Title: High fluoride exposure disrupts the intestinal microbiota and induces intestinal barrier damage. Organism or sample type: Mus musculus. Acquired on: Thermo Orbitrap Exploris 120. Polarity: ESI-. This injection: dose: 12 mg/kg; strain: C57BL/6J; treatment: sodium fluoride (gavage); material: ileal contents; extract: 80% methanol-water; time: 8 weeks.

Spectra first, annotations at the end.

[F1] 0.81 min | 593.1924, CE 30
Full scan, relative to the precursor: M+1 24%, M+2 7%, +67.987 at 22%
71.0138 <8> C3H3O2-
87.0087 <5> C3H3O3-
89.0242 <100> C3H5O3-
101.0244 <14> C4H5O3-
113.0242 <9> C5H5O3-
119.0347 <11> C4H7O4-
131.0349 <3>
143.0351 <7> C6H7O4-
148.9097 <5>
161.0452 <14> C6H9O5-
179.0558 <64> C6H11O6-
221.0662 <16> C8H13O7-
281.0860 <3>
310.9608 <11>
323.0984 <12> C12H19O10-
335.0055 <10>
341.1067 <4>
370.9816 <3>
383.1207 <3>
395.0255 <6>
503.1604 <44> C18H31O16-
557.0812 <9>
[F2] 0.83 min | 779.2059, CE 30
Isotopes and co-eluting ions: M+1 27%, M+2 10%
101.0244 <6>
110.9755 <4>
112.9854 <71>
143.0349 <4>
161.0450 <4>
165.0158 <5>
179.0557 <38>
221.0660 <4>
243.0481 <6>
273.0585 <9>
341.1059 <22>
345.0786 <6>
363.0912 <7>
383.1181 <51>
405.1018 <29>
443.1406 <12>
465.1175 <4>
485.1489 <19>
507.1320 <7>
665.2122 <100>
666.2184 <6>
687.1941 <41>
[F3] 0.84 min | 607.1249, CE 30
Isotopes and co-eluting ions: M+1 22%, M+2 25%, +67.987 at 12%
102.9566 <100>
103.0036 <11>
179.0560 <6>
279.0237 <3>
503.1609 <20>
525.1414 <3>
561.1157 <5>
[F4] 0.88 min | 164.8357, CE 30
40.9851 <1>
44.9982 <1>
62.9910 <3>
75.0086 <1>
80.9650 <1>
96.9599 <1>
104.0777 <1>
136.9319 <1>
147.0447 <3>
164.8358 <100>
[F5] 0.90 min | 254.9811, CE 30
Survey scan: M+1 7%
75.0088 <2>
99.0088 <3>
115.0034 <7> C4H3O4-
175.0244 <100> C6H7O6-
219.8439 <7>
254.9815 <15> C6H7O9S- (precursor)
[F6] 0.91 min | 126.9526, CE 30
41.9985 <6>
63.9623 <3>
79.9572 <26>
80.9651 <41> HO3S-
83.0502 <3>
126.9526 <100> CH3O3S2- (precursor)
[F7] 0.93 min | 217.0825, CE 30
79.9573 <2>
88.0402 <42> C3H6NO2-
127.8704 <4>
128.0351 <100> C5H6NO3-
155.0821 <11> C7H11N2O2-
170.9985 <2>
181.0604 <12>
199.0722 <20> C8H11N2O4-
217.0836 <4> C8H13N2O5- (precursor)
[F8] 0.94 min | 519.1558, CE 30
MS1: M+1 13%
59.0137 <7> C2H3O2-
71.0140 <9> C3H3O2-
87.0085 <4>
89.0242 <34> C3H5O3-
101.0243 <20> C4H5O3-
113.0245 <10> C5H5O3-
119.0354 <5> C4H7O4-
126.0586 <4>
131.0350 <12> C5H7O4-
143.0350 <7> C6H7O4-
149.0452 <100> C5H9O5-
161.0458 <21> C6H9O5-
179.0564 <7> C6H11O6-
191.0557 <16> C7H11O6-
219.8360 <3>
221.0667 <3>
233.0673 <4>
251.0773 <4>
311.0988 <7>
323.0973 <13> C12H19O10-
341.1070 <7>
473.1497 <94> C17H29O15-
[F9] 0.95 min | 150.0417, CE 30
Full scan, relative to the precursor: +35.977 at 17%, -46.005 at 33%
46.9962 <3>
48.9919 <14>
65.0289 <2>
79.9572 <9>
80.9648 <4>
107.0359 <6> C4H3N4-
108.0201 <11> C4H2N3O-
133.0153 <75>
150.0418 <100> C5H4N5O- (precursor)
[F10] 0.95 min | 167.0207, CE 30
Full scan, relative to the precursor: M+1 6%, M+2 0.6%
41.9985 <2> CNO-
96.0202 <2> C3H2N3O-
97.0042 <1>
123.0310 <1>
124.0149 <26> C4H2N3O2-
167.0204 <100> C5H3N4O3- (precursor)
[F11] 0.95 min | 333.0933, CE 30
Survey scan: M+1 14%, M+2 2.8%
89.0242 <100> C3H5O3-
110.0245 <3>
200.0560 <7> C8H10NO5-
243.0616 <19> C9H11N2O6-
[F12] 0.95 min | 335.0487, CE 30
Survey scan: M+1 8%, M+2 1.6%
89.0242 <4>
167.0206 <100> C5H3N4O3-

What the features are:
F1 (593.1924): The ion is C21H37O19-. Confidence 0.99.
F2 (779.2059): Unknown.
F3 (607.1249): No annotation.
F4 (164.8357): Not annotated.
F5 (254.9811): Ion C6H7O9S-, likely [M-H]- of C6H8O9S; structure open.
Structure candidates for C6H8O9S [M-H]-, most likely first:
- 26% ascorbic acid 2-sulfate, O=C1OC(C(O)CO)C(O)=C1OS(=O)(=O)O
- 8% Ascorbic acid 3-sulfate, O=C1OC(C(O)CO)C(OS(=O)(=O)O)=C1O
- 66% other
F6 (126.9526): Ion CH3O3S2-, likely [M-H]- of CH4O3S2; structure open.
Structure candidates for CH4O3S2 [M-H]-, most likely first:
- 38% sulfanylmethanesulfonic acid, O=S(=O)(O)CS
- 37% sulfosulfanylmethane, CSS(=O)(=O)O
- 25% other
F7 (217.0825): Gamma-Glutamylalanine, C8H14N2O5, [M-H]-, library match (level 2). SMILES CC(NC(=O)CCC(N)C(=O)O)C(=O)O
F8 (519.1558): The ion is C18H31O17-. Likely class: Organooxygen compounds. Confidence 1.00.
F9 (150.0417): The ion is C5H4N5O-. Confidence 1.00.
F10 (167.0207): The ion is C5H3N4O3-.
F11 (333.0933): Best ion formula, uncertain: C12H17N2O9-.
F12 (335.0487): The ion is C10H7N8O6-. Another ion of the same compound would help confirm this. Confidence 0.98.
